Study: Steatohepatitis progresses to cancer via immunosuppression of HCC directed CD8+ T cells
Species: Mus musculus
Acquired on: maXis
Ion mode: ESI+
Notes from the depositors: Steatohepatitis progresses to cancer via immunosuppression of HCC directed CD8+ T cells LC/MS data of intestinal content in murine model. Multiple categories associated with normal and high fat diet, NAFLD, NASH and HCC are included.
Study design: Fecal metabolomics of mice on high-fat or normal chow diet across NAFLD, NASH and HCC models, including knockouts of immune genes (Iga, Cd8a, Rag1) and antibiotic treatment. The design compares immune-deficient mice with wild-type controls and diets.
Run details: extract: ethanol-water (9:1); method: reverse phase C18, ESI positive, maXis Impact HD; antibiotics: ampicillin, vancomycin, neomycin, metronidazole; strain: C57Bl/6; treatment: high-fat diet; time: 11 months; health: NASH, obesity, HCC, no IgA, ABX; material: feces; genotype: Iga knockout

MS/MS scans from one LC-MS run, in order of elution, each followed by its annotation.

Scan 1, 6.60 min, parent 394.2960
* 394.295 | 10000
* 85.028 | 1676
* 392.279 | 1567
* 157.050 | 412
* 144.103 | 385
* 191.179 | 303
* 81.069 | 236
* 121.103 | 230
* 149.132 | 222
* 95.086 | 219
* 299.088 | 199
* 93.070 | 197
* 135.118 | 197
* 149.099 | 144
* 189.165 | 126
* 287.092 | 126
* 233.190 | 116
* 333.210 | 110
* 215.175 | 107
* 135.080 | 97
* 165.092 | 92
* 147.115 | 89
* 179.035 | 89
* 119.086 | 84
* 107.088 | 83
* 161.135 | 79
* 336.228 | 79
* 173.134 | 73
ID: The ion is C23H40NO4+. Estimated probability 1.00.
Fragment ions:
  81.069: C6H9+
  85.028: C4H5O2+
  93.070: C7H9+
  95.086: C7H11+
  119.086: C9H11+
  121.103: C9H13+
  135.080: C9H11O+
  135.118: C10H15+
  144.103: C7H14NO2+
  149.132: C11H17+
  157.050: C7H9O4+
  165.092: C10H13O2+
  179.035: C9H7O4+
  189.165: C14H21+
  191.179: C14H23+
  233.190: C16H25O+
  394.295: precursor

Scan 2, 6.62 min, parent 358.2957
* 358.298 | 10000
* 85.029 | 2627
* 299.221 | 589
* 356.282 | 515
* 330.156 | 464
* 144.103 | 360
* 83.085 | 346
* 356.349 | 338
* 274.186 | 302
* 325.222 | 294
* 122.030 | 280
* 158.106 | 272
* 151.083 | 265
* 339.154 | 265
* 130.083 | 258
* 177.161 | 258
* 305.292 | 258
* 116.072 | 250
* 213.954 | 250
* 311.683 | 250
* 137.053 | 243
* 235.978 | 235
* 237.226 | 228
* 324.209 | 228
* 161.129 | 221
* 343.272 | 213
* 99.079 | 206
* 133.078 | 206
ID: CAR 13:0, C20H39NO4, [M+H]+; acylcarnitine by its class-specific fragments. Branching and the place of the chain on the backbone are not determined.
Fragment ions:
  83.085: C6H11+
  85.029: C4H5O2+
  99.079: C6H11O+
  116.072: C5H10NO2+
  144.103: C7H14NO2+
  299.221: C17H31O4+ (C3H9N lost)
  358.298: precursor

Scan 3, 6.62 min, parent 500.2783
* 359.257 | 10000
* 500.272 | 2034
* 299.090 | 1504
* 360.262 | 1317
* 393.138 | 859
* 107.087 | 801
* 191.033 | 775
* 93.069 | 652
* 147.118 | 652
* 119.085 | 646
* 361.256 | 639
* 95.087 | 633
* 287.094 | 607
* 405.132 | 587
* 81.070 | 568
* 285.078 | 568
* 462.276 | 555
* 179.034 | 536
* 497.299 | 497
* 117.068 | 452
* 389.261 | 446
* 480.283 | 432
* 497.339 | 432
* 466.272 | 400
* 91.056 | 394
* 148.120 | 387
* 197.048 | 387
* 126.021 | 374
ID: Lipid: LPE 20:5 (C25H42NO7P, [M+H]+). Double-bond position and branching are not determined.
Fragment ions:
  81.070: C6H9+
  93.069: C7H9+
  107.087: C8H11+
  119.085: C9H11+
  147.118: C11H15+
  179.034: C9H7O4+
  359.257: C23H35O3+
  500.272: precursor

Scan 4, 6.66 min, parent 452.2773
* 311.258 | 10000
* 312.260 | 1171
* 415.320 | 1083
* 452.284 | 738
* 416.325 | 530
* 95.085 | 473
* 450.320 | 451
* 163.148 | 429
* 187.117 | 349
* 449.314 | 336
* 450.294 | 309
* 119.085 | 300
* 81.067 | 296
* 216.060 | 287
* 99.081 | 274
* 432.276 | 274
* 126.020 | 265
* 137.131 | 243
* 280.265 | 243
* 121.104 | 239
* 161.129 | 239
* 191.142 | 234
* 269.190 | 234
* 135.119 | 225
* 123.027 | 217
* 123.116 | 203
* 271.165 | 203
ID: LPE 16:1, C21H42NO7P, [M+H]+; lysophosphatidylethanolamine by its class-specific fragments.
Fragment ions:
  95.085: C7H11+
  163.148: C12H19+
  311.258: C19H35O3+

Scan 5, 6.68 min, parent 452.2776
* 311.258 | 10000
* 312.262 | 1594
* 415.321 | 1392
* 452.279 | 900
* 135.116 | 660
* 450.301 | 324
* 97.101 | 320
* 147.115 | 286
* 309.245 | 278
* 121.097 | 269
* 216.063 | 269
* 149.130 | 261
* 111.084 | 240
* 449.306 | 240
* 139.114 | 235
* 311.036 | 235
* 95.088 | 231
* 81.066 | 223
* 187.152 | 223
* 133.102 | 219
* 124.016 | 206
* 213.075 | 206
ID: Lipid: LPE 16:1 (C21H42NO7P, [M+H]+). Double-bond position and branching are not determined.
Fragment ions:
  135.116: C10H15+
  311.258: C19H35O3+
  452.279: precursor

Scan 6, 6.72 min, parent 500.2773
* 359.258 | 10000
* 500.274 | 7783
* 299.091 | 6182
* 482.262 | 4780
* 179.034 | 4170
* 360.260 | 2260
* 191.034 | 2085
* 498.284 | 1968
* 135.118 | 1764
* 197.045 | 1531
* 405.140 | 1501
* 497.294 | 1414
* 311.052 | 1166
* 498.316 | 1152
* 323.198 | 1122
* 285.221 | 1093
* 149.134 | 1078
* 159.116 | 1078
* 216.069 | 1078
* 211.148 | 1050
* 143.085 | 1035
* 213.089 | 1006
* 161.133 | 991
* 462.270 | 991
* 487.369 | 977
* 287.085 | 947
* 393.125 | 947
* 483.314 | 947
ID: Fragments are those of a lysophosphatidylethanolamine. Mass fits LPE 20:5, C25H42NO7P, as [M+H]+. The chain is known only by its carbons and double bonds.
Fragment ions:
  135.118: C10H15+
  143.085: C11H11+
  149.134: C11H17+
  159.116: C12H15+
  161.133: C12H17+
  179.034: C9H7O4+
  191.034: C10H7O4+
  211.148: C16H19+
  213.089: C7H18O5P+
  285.221: C20H29O+
  323.198: C15H32O5P+
  359.258: C23H35O3+
  500.274: precursor

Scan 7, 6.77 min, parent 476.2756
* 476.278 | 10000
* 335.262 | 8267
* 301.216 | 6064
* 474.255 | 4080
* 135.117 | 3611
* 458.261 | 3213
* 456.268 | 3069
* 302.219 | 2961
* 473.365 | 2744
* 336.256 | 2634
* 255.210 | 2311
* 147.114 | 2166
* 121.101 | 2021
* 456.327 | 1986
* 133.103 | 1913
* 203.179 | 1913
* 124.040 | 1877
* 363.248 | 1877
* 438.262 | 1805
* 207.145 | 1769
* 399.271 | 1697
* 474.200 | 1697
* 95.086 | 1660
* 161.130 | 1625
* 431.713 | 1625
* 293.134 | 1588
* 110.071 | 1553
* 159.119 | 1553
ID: Lipid: LPE 18:3 (C23H42NO7P, [M+H]+).
Fragment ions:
  95.086: C7H11+
  121.101: C9H13+
  124.040: C6H6NO2+
  135.117: C10H15+
  203.179: C15H23+
  255.210: C19H27+
  301.216: C20H29O2+
  335.262: C21H35O3+
  336.256: C20H34NO3+
  438.262: C20H41NO7P+ (C3H2 lost)
  476.278: precursor

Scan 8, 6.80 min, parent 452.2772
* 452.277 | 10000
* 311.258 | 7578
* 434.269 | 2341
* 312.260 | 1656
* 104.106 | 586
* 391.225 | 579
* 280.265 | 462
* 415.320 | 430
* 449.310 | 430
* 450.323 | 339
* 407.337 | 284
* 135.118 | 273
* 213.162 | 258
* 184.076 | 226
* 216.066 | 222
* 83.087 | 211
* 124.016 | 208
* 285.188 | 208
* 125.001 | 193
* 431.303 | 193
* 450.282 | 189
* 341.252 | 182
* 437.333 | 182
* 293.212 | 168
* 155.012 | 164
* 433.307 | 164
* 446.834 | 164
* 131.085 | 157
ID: Level 3: LPE 16:1 | C21H42NO7P | [M+H]+. The chain is known only by its carbons and double bonds.
Fragment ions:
  280.265: C18H34NO+
  311.258: C19H35O3+
  391.225: C19H36O6P+ (C2H7NO lost)
  434.269: C21H41NO6P+ (H2O lost)
  452.277: precursor

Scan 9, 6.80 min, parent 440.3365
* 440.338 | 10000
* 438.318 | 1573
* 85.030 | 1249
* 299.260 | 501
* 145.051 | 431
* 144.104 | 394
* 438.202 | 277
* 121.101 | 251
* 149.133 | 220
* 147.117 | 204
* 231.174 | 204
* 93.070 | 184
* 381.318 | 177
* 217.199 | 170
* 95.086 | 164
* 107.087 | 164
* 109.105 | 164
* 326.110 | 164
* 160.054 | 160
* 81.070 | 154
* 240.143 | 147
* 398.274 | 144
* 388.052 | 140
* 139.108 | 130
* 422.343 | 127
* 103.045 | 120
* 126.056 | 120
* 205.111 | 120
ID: CAR 18:2;O, C25H45NO5, [M+H]+; acylcarnitine by its class-specific fragments. Only the carbons, unsaturation and extra oxygens of the chain are known.
Fragment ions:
  81.070: C6H9+
  85.030: C4H5O2+
  93.070: C7H9+
  95.086: C7H11+
  107.087: C8H11+
  121.101: C9H13+
  126.056: C6H8NO2+
  145.051: C6H9O4+
  147.117: C11H15+
  149.133: C11H17+
  231.174: C16H23O+
  299.260: C18H35O3+
  440.338: precursor

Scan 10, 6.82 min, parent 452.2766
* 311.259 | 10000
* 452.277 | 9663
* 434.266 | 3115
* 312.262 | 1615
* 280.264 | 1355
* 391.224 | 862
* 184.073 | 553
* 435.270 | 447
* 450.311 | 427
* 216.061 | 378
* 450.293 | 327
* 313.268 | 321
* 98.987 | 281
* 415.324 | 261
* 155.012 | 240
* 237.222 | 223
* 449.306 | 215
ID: The ion is C21H43NO7P+. Estimated probability 1.00.
Fragment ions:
  184.073: C5H15NO4P+
  280.264: C18H34NO+
  311.259: C19H35O3+
  391.224: C19H36O6P+ (C2H7NO lost)
  434.266: C21H41NO6P+ (H2O lost)
  452.277: precursor

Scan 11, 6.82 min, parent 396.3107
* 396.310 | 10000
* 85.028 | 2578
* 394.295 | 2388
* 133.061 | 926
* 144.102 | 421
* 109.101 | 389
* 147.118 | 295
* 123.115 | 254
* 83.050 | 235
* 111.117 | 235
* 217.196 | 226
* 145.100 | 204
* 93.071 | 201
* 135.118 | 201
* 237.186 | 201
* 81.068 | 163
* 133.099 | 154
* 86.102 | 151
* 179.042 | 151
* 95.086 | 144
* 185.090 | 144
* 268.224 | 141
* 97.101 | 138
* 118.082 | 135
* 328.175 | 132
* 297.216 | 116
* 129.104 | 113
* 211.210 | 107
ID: Level 3: CAR 16:2 | C23H41NO4 | [M+H]+.
Fragment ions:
  83.050: C5H7O+
  85.028: C4H5O2+
  93.071: C7H9+
  95.086: C7H11+
  97.101: C7H13+
  109.101: C8H13+
  111.117: C8H15+
  135.118: C10H15+
  144.102: C7H14NO2+
  147.118: C11H15+
  217.196: C16H25+
  237.186: C15H25O2+
  396.310: precursor

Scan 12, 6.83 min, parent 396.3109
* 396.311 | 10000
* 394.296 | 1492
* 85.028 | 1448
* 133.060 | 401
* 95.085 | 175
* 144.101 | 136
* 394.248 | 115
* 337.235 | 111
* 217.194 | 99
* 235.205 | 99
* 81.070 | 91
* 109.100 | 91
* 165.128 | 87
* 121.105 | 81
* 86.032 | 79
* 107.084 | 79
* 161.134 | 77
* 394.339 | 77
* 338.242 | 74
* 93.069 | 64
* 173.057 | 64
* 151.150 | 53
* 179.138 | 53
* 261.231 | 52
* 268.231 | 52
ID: [M+H]+ of CAR 16:2, C23H41NO4 (rule-based lipid annotation). Double-bond position and branching are not determined.
Fragment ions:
  81.070: C6H9+
  85.028: C4H5O2+
  93.069: C7H9+
  95.085: C7H11+
  109.100: C8H13+
  144.101: C7H14NO2+
  161.134: C12H17+
  165.128: C11H17O+
  217.194: C16H25+
  235.205: C16H27O+
  337.235: C20H33O4+ (C3H9N lost)
  396.311: precursor

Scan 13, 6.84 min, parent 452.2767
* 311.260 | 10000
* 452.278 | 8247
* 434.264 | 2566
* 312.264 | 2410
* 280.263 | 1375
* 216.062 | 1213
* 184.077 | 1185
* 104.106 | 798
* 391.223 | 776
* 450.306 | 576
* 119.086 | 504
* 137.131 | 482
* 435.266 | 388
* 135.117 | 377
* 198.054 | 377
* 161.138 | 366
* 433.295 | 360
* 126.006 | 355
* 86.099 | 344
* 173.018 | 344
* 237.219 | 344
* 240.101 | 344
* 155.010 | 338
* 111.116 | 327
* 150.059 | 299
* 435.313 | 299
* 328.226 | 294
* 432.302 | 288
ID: The ion is C21H43NO7P+. Estimated probability 1.00.
Fragment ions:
  104.106: C5H14NO+
  119.086: C9H11+
  184.077: C12H10NO+
  216.062: C5H15NO6P+
  280.263: C18H34NO+
  311.260: C19H35O3+
  391.223: C19H36O6P+ (C2H7NO lost)
  434.264: C21H41NO6P+ (H2O lost)
  452.278: precursor

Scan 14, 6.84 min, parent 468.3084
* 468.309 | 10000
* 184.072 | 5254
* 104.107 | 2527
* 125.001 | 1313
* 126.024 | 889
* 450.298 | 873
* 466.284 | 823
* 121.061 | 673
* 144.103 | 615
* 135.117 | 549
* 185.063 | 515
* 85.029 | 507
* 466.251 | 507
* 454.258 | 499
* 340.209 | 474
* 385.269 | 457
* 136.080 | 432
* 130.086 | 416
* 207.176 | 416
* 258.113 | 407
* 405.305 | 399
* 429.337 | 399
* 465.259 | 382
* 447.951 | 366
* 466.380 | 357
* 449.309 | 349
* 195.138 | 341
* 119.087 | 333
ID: Lipid: LPC 14:0 (C22H46NO7P, [M+H]+).
Fragment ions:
  85.029: C4H5O2+
  104.107: C5H14NO+
  125.001: C2H6O4P+
  130.086: C6H12NO2+
  135.117: C10H15+
  144.103: C7H14NO2+
  184.072: C5H15NO4P+
  195.138: C12H19O2+
  207.176: C14H23O+
  385.269: C18H42O6P+ (C4H5NO lost)
  450.298: C22H45NO6P+ (H2O lost)
  468.309: precursor

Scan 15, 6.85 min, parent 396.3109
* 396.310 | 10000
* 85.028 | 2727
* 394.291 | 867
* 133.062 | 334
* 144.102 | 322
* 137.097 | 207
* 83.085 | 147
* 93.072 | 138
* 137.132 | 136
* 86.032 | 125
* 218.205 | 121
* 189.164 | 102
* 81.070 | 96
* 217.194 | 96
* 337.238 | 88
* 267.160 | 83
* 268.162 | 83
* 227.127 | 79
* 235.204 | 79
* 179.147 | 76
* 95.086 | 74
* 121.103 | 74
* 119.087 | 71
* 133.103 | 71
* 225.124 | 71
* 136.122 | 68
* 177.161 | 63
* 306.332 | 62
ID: acylcarnitine; CAR 16:2; C23H41NO4; [M+H]+.
Fragment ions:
  83.085: C6H11+
  85.028: C4H5O2+
  137.097: C9H13O+
  137.132: C10H17+
  144.102: C7H14NO2+
  396.310: precursor

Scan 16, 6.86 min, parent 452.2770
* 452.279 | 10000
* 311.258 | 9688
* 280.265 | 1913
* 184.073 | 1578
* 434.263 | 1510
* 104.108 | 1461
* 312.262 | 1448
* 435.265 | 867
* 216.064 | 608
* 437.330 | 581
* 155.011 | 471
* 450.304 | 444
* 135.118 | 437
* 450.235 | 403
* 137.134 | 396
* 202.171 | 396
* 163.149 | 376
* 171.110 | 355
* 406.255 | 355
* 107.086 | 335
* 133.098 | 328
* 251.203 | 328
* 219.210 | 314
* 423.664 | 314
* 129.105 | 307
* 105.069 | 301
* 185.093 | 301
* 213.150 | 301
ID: The ion is C21H43NO7P+. Estimated probability 0.99.
Fragment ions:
  104.108: C5H14NO+
  135.118: C10H15+
  155.011: C3H8O5P+
  184.073: C5H15NO4P+
  280.265: C18H34NO+
  311.258: C19H35O3+
  452.279: precursor

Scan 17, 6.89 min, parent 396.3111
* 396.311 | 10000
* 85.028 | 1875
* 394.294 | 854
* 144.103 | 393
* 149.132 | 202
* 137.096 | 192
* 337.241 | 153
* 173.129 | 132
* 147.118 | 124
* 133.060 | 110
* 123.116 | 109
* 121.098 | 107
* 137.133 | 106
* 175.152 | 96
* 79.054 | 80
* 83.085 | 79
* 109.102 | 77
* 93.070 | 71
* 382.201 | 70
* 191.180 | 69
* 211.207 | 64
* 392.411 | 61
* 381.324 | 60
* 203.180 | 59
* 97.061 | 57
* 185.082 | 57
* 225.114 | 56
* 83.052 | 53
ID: Fragments are those of a acylcarnitine. Mass fits CAR 16:2, C23H41NO4, as [M+H]+. Double-bond position and branching are not determined.
Fragment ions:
  79.054: C6H7+
  83.085: C6H11+
  85.028: C4H5O2+
  109.102: C8H13+
  123.116: C9H15+
  137.096: C9H13O+
  137.133: C10H17+
  144.103: C7H14NO2+
  147.118: C11H15+
  149.132: C11H17+
  396.311: precursor

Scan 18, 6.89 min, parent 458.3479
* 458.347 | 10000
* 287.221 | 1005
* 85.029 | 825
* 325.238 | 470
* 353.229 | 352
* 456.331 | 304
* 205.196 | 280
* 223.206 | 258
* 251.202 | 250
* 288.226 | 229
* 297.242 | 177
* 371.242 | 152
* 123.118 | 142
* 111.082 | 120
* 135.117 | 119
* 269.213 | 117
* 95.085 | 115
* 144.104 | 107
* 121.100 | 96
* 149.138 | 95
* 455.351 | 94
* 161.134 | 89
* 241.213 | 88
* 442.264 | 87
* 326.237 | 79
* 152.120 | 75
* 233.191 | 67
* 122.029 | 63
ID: Lipid: CAR 18:1;O2 (C25H47NO6, [M+H]+). The places of the oxygens and of any double bond are not determined.
Fragment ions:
  85.029: C4H5O2+
  95.085: C7H11+
  111.082: C7H11O+
  123.118: C9H15+
  135.117: C10H15+
  205.196: C15H25+
  223.206: C15H27O+
  233.191: C16H25O+
  251.202: C16H27O2+
  269.213: C16H29O3+
  287.221: C16H31O4+
  297.242: C18H33O3+
  325.238: C19H33O4+
  371.242: C20H35O6+ (C5H13N lost)
  458.347: precursor

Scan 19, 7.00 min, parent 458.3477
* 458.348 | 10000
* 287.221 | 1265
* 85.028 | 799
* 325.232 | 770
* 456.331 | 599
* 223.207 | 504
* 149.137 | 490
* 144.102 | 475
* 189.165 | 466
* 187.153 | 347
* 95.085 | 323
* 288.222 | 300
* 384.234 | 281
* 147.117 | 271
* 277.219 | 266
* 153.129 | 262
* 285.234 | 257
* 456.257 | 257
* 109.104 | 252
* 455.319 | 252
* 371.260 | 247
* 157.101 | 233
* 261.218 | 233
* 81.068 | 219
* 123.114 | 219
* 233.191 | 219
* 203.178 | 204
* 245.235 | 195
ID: Level 3: CAR 18:1;O2 | C25H47NO6 | [M+H]+. Only the carbons, unsaturation and extra oxygens of the chain are known.
Fragment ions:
  85.028: C4H5O2+
  95.085: C7H11+
  144.102: C7H14NO2+
  147.117: C11H15+
  153.129: C10H17O+
  157.101: C12H13+
  189.165: C14H21+
  203.178: C15H23+
  223.207: C15H27O+
  233.191: C16H25O+
  287.221: C16H31O4+
  458.348: precursor

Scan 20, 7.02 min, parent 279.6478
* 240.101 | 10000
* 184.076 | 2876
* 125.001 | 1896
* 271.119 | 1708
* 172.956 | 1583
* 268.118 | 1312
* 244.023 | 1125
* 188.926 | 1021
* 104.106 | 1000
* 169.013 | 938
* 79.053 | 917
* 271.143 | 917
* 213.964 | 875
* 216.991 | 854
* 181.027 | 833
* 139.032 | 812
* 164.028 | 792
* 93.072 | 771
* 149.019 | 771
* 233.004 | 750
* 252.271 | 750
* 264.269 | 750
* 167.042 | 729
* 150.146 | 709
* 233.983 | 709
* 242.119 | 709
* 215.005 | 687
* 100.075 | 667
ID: Unknown.

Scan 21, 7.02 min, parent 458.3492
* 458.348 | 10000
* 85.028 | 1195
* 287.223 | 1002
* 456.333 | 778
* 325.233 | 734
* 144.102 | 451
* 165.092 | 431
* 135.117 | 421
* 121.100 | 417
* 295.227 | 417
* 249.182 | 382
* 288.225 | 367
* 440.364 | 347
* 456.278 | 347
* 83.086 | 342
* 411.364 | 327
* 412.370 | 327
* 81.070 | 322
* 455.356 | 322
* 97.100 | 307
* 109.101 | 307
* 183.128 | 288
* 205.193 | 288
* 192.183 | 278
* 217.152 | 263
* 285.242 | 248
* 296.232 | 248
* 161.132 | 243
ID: Fragments are those of a acylcarnitine. Mass fits CAR 18:1;O2, C25H47NO6, as [M+H]+.
Fragment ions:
  81.070: C6H9+
  83.086: C6H11+
  85.028: C4H5O2+
  97.100: C7H13+
  109.101: C8H13+
  121.100: C9H13+
  135.117: C10H15+
  144.102: C7H14NO2+
  161.132: C12H17+
  165.092: C10H13O2+
  285.242: C17H33O3+
  287.223: C16H31O4+
  295.227: C18H31O3+
  458.348: precursor

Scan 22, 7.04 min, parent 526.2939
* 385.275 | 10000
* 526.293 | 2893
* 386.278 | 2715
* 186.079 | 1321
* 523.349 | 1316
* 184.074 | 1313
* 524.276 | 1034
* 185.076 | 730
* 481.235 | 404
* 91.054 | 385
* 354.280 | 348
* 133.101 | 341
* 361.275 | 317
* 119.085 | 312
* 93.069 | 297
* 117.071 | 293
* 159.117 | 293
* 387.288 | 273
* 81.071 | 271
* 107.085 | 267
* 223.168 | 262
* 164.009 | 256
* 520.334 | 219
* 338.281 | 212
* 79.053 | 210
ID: The ion is C27H45NO7P+. Class: Glycerophospholipids. Estimated probability 0.99.
Fragment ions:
  184.074: C5H15NO4P+
  385.275: C25H37O3+
  481.235: C25H38O7P+ (C2H7N lost)
  526.293: precursor
